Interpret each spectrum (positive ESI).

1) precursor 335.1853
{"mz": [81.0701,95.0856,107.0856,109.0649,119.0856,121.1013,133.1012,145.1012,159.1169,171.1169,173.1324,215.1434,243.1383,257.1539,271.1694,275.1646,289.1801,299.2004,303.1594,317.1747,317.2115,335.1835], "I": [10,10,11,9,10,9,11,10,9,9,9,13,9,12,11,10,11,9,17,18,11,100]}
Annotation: Unknown. tR 8.7 min.

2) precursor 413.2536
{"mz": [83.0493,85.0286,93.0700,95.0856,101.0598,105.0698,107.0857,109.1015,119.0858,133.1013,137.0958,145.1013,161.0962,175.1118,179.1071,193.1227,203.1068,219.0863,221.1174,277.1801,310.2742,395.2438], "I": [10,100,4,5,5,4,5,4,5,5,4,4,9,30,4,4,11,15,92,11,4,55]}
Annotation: Best ion formula, uncertain: C22H37O7+. tR 8.7 min.
Annotated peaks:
83.0493: C5H7O+
85.0286: C4H5O2+
95.0856: C7H11+
101.0598: C5H9O2+
107.0857: C8H11+
119.0858: C9H11+
133.1013: C10H13+
145.1013: C11H13+
161.0962: C11H13O+
175.1118: C12H15O+
203.1068: C13H15O2+
219.0863: C9H15O6+
221.1174: C13H17O3+
277.1801: C17H25O3+
395.2438: C22H35O6+ (loss of H2O)

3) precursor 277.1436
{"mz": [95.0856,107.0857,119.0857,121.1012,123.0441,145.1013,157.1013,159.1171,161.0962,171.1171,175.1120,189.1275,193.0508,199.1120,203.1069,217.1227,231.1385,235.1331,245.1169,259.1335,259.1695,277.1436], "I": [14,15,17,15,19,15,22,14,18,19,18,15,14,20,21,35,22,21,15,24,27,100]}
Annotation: The ion is C16H21O4+. tR 8.8 min.
Annotated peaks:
95.0856: C7H11+
107.0857: C8H11+
119.0857: C9H11+
121.1012: C9H13+
123.0441: C7H7O2+
145.1013: C11H13+
157.1013: C12H13+
159.1171: C12H15+
161.0962: C11H13O+
171.1171: C13H15+
175.1120: C12H15O+
189.1275: C13H17O+ (loss of C3H4O3)
199.1120: C14H15O+ (loss of C2H6O3)
203.1069: C13H15O2+ (loss of C3H6O2)
217.1227: C14H17O2+ (loss of C2H4O2)
231.1385: C15H19O2+ (loss of CH2O2)
235.1331: C14H19O3+ (loss of C2H2O)
245.1169: C15H17O3+ (loss of CH4O)
259.1335: C16H19O3+ (loss of H2O)
277.1436: C16H21O4+ precursor

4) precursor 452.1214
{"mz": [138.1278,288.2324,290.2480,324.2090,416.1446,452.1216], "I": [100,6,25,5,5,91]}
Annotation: Not annotated. tR 8.8 min.

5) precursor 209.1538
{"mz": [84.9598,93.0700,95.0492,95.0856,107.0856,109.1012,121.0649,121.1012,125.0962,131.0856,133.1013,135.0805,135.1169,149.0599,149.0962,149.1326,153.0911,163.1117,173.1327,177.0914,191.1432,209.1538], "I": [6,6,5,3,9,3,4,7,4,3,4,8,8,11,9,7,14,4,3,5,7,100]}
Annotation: The ion is C13H21O2+. tR 8.8 min.
Annotated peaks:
93.0700: C7H9+
95.0492: C6H7O+
95.0856: C7H11+
107.0856: C8H11+
109.1012: C8H13+
121.0649: C8H9O+ (loss of C5H12O)
121.1012: C9H13+ (loss of C4H8O2)
125.0962: C8H13O+ (loss of C5H8O)
131.0856: C10H11+ (loss of C3H10O2)
133.1013: C10H13+ (loss of C3H8O2)
135.0805: C9H11O+ (loss of C4H10O)
135.1169: C10H15+ (loss of C3H6O2)
149.0962: C10H13O+ (loss of C3H8O)
149.1326: C11H17+ (loss of C2H4O2)
153.0911: C9H13O2+ (loss of C4H8)
163.1117: C11H15O+ (loss of C2H6O)
173.1327: C13H17+ (loss of 2 H2O)
191.1432: C13H19O+ (loss of H2O)
209.1538: C13H21O2+ precursor

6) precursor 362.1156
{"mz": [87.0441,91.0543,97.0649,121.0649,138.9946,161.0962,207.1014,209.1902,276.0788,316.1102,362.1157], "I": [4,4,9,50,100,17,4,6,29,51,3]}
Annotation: Putatively bezafibrate (C19H20ClNO4, [M+H]+): CC(C)(Oc1ccc(CCNC(=O)c2ccc(Cl)cc2)cc1)C(=O)O. Class: Benzenoids > Benzene and substituted derivatives. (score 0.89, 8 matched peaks). tR 8.8 min.
Annotated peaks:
87.0441: C4H7O2+
121.0649: C8H9O+
138.9946: C7H4ClO+
161.0962: C11H13O+
207.1014: C12H15O3+
276.0788: C15H15ClNO2+ (loss of C4H6O2)
316.1102: C18H19ClNO2+ (loss of CH2O2)
362.1157: C19H21ClNO4+ precursor

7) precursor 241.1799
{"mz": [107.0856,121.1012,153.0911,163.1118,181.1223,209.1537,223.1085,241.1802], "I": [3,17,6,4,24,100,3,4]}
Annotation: The ion is C14H25O3+. tR 8.8 min.
Annotated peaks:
121.1012: C9H13+
153.0911: C9H13O2+ (loss of C5H12O)
181.1223: C11H17O2+ (loss of C3H8O)
209.1537: C13H21O2+ (loss of CH4O)
241.1802: C14H25O3+ precursor

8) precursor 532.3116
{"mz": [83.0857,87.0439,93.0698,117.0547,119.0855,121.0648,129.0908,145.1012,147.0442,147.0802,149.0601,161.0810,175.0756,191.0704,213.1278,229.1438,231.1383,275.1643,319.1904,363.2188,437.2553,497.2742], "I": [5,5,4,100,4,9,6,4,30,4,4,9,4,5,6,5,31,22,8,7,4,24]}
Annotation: Likely formula C26H42O10 ([M+NH4]+, ion C26H46NO10+). tR 8.8 min.
Annotated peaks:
83.0857: C6H11+
87.0439: C4H7O2+
93.0698: C7H9+
117.0547: C5H9O3+
121.0648: C8H9O+
129.0908: C7H13O2+
147.0442: C9H7O2+
147.0802: C10H11O+
149.0601: C9H9O2+
161.0810: C7H13O4+
191.0704: C11H11O3+
213.1278: C15H17O+
229.1438: C12H21O4+
231.1383: C15H19O2+
275.1643: C17H23O3+
497.2742: C26H41O9+ (loss of H2O + NH3)

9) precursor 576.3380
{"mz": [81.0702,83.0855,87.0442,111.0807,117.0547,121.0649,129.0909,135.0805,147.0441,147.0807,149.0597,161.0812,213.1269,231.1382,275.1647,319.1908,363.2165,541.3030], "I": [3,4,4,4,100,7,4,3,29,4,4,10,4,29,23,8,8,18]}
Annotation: Likely formula C28H46O11 ([M+NH4]+, ion C28H50NO11+). tR 8.8 min.
Annotated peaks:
83.0855: C6H11+
111.0807: C7H11O+
117.0547: C5H9O3+
121.0649: C8H9O+
129.0909: C7H13O2+
147.0441: C9H7O2+
147.0807: C10H11O+
161.0812: C7H13O4+
213.1269: C15H17O+
231.1382: C15H19O2+
275.1647: C17H23O3+
541.3030: C28H45O10+ (loss of H2O + NH3)

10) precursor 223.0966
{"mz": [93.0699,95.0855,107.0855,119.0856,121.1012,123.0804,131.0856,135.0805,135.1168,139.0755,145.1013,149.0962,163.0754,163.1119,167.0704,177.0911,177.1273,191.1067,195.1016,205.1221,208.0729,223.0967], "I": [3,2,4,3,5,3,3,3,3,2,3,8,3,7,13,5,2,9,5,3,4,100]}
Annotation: The ion is C12H15O4+. tR 8.8 min.
Annotated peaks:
93.0699: C7H9+
95.0855: C7H11+
107.0855: C8H11+
119.0856: C9H11+
121.1012: C9H13+
123.0804: C8H11O+
131.0856: C10H11+ (loss of C2H4O4)
135.0805: C9H11O+ (loss of C3H4O3)
135.1168: C10H15+ (loss of C2O4)
139.0755: C8H11O2+ (loss of C4H4O2)
145.1013: C11H13+ (loss of CH2O4)
149.0962: C10H13O+ (loss of C2H2O3)
163.0754: C10H11O2+ (loss of C2H4O2)
167.0704: C9H11O3+ (loss of C3H4O)
177.0911: C11H13O2+ (loss of CH2O2)
195.1016: C11H15O3+ (loss of CO)
208.0729: C11H12O4+•
223.0967: C12H15O4+ precursor

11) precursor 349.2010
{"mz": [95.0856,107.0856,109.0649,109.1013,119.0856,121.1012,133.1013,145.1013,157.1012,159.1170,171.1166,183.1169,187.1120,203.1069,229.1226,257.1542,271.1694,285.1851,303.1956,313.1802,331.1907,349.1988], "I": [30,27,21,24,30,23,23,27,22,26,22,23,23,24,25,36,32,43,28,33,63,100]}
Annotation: No annotation. tR 8.8 min.

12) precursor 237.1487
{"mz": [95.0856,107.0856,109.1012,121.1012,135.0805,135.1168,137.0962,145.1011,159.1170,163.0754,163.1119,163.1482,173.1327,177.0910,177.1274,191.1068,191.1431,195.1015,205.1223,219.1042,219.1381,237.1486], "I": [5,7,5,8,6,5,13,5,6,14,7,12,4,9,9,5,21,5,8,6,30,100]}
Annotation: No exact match. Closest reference: Walleminone, C=C1CC(O)C(O)C(C)C(=O)CC2C1CC2(C)C ([M+H-H2O]+ 235.1693), shifted by +1.9793 (+O -CH2). Ion formula C14H21O3+. The scaffold is a hypothesis. tR 8.9 min.
Annotated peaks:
95.0856: C7H11+
107.0856: C8H11+
109.1012: C8H13+
121.1012: C9H13+
135.0805: C9H11O+
135.1168: C10H15+
137.0962: C9H13O+
145.1011: C11H13+ (loss of C3H8O3)
159.1170: C12H15+ (loss of C2H6O3)
163.0754: C10H11O2+ (loss of C4H10O)
163.1119: C11H15O+ (loss of C3H6O2)
163.1482: C12H19+ (loss of C2H2O3)
173.1327: C13H17+ (loss of CH2O2 + H2O)
177.0910: C11H13O2+ (loss of C3H8O)
177.1274: C12H17O+ (loss of C2H4O2)
191.1431: C13H19O+ (loss of CH2O2)
219.1381: C14H19O2+ (loss of H2O)
237.1486: C14H21O3+ precursor

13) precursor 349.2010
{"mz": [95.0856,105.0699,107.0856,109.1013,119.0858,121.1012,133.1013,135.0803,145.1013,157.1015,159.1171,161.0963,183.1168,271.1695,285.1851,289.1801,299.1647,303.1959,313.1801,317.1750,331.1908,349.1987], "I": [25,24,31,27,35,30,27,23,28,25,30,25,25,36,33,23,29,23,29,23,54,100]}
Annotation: Unassigned. tR 9.0 min.

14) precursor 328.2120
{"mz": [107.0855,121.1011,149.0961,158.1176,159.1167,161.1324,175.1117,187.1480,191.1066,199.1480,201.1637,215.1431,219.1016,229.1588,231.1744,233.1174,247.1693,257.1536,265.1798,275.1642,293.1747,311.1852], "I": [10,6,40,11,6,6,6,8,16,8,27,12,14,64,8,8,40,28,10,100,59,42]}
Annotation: The ion is C17H30NO5+. tR 9.0 min.
Annotated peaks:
107.0855: C8H11+
121.1011: C9H13+
149.0961: C10H13O+
158.1176: C8H16NO2+
159.1167: C12H15+
161.1324: C12H17+
175.1117: C12H15O+
187.1480: C14H19+
199.1480: C15H19+
201.1637: C15H21+
215.1431: C15H19O+
229.1588: C16H21O+ (loss of CH9NO4)
231.1744: C16H23O+ (loss of CH7NO4)
233.1174: C14H17O3+ (loss of C3H13NO2)
247.1693: C16H23O2+ (loss of CH7NO3)
257.1536: C17H21O2+ (loss of H9NO3)
265.1798: C16H25O3+ (loss of CH5NO2)
275.1642: C17H23O3+ (loss of 2 H2O + NH3)
293.1747: C17H25O4+ (loss of H2O + NH3)
311.1852: C17H27O5+ (loss of NH3)

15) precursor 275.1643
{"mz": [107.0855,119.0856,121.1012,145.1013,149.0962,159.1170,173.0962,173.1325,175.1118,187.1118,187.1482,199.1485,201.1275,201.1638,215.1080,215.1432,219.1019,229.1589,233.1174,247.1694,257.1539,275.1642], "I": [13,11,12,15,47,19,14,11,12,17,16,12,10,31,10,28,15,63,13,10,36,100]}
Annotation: The ion is C17H23O3+. Co-elutes with scan 14, which gives this ion as a fragment: possibly formed in the source. tR 9.0 min.
Annotated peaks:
107.0855: C8H11+
119.0856: C9H11+
121.1012: C9H13+
145.1013: C11H13+
149.0962: C10H13O+
159.1170: C12H15+
173.0962: C12H13O+
173.1325: C13H17+
175.1118: C12H15O+
187.1118: C13H15O+ (loss of C4H8O2)
187.1482: C14H19+ (loss of C3H4O3)
199.1485: C15H19+ (loss of C2H4O3)
201.1275: C14H17O+ (loss of C3H6O2)
201.1638: C15H21+ (loss of C2H2O3)
215.1432: C15H19O+ (loss of C2H4O2)
219.1019: C13H15O3+ (loss of C4H8)
229.1589: C16H21O+ (loss of CH2O2)
233.1174: C14H17O3+ (loss of C3H6)
247.1694: C16H23O2+ (loss of CO)
257.1539: C17H21O2+ (loss of H2O)
275.1642: C17H23O3+ precursor

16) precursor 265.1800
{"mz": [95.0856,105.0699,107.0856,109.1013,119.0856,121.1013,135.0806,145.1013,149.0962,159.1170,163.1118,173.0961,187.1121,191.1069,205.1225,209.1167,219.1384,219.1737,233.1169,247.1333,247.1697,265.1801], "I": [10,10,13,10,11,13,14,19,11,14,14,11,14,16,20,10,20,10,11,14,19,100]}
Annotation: The ion is C16H25O3+. tR 9.0 min.
Annotated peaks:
95.0856: C7H11+
105.0699: C8H9+
107.0856: C8H11+
109.1013: C8H13+
119.0856: C9H11+
121.1013: C9H13+
135.0806: C9H11O+
145.1013: C11H13+
149.0962: C10H13O+
159.1170: C12H15+
163.1118: C11H15O+
187.1121: C13H15O+ (loss of C3H10O2)
191.1069: C12H15O2+ (loss of C4H10O)
205.1225: C13H17O2+ (loss of C3H8O)
209.1167: C12H17O3+ (loss of C4H8)
219.1384: C14H19O2+ (loss of C2H6O)
219.1737: C15H23O+ (loss of CH2O2)
247.1697: C16H23O2+ (loss of H2O)
265.1801: C16H25O3+ precursor

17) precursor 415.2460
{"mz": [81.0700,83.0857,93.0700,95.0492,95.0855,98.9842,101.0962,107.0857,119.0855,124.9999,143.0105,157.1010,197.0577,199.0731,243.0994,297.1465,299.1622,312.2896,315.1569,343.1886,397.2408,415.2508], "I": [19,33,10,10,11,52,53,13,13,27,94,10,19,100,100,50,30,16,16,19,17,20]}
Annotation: [M+H]+ of C18H39O8P; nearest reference C(C)CCOCCOP(=O)(OCCOCCCC)OCCOCCC(C)O, or a close isomer. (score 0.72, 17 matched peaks). tR 9.0 min.
Annotated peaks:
81.0700: C6H9+
83.0857: C6H11+
98.9842: H4O4P+
101.0962: C6H13O+
124.9999: C2H6O4P+
143.0105: C2H8O5P+
197.0577: C6H14O5P+
199.0731: C6H16O5P+
243.0994: C8H20O6P+
297.1465: C12H26O6P+
299.1622: C12H28O6P+
315.1569: C12H28O7P+
343.1886: C14H32O7P+ (loss of C4H8O)
415.2508: C18H40O8P+ precursor

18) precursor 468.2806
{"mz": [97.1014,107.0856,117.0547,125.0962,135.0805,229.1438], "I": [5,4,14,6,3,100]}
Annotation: The ion is C21H42NO10+. Another ion of the same compound would help confirm this. tR 9.1 min.
Annotated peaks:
97.1014: C7H13+
107.0856: C8H11+
117.0547: C5H9O3+
125.0962: C8H13O+
229.1438: C12H21O4+

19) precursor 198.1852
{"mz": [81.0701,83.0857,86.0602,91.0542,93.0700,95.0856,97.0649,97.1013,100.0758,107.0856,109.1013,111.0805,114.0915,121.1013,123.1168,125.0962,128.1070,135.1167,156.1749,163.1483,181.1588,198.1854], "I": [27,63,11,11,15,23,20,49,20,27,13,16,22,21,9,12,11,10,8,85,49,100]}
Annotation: Level 3: related to the [M+H-H2O]+ ion of 3-hydroxylauric acid, CCCCCCCCCC(O)CC(=O)O, with +HN -O (-0.9840 Da). That gives C12H24NO+. Likely change: O replaced by NH (such as acid to amide). tR 9.1 min.
Annotated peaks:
81.0701: C6H9+
83.0857: C6H11+
86.0602: C4H8NO+
93.0700: C7H9+
95.0856: C7H11+
97.0649: C6H9O+
97.1013: C7H13+
100.0758: C5H10NO+ (loss of C7H14)
107.0856: C8H11+ (loss of C4H13NO)
109.1013: C8H13+ (loss of C4H11NO)
111.0805: C7H11O+ (loss of C5H13N)
114.0915: C6H12NO+ (loss of C6H12)
121.1013: C9H13+ (loss of C3H11NO)
123.1168: C9H15+ (loss of C3H9NO)
125.0962: C8H13O+ (loss of C4H11N)
128.1070: C7H14NO+ (loss of C5H10)
135.1167: C10H15+ (loss of C2H9NO)
163.1483: C12H19+ (loss of H2O + NH3)
181.1588: C12H21O+ (loss of NH3)
198.1854: C12H24NO+ precursor

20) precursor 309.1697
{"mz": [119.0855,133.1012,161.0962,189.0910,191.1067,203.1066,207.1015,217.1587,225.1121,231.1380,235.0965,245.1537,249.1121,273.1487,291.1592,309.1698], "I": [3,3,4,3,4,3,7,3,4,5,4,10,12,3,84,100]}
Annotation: Likely formula C17H24O5 ([M+H]+, ion C17H25O5+). tR 9.1 min.
Annotated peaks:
161.0962: C11H13O+
189.0910: C12H13O2+
191.1067: C12H15O2+
203.1066: C13H15O2+
207.1015: C12H15O3+
225.1121: C12H17O4+ (loss of C5H8O)
231.1380: C15H19O2+ (loss of C2H6O3)
235.0965: C13H15O4+ (loss of C4H10O)
245.1537: C16H21O2+ (loss of CH2O2 + H2O)
249.1121: C14H17O4+ (loss of C3H8O)
291.1592: C17H23O4+ (loss of H2O)
309.1698: C17H25O5+ precursor

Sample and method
Source given for the study: environmental samples
Acquired on: Q Exactive
Sample: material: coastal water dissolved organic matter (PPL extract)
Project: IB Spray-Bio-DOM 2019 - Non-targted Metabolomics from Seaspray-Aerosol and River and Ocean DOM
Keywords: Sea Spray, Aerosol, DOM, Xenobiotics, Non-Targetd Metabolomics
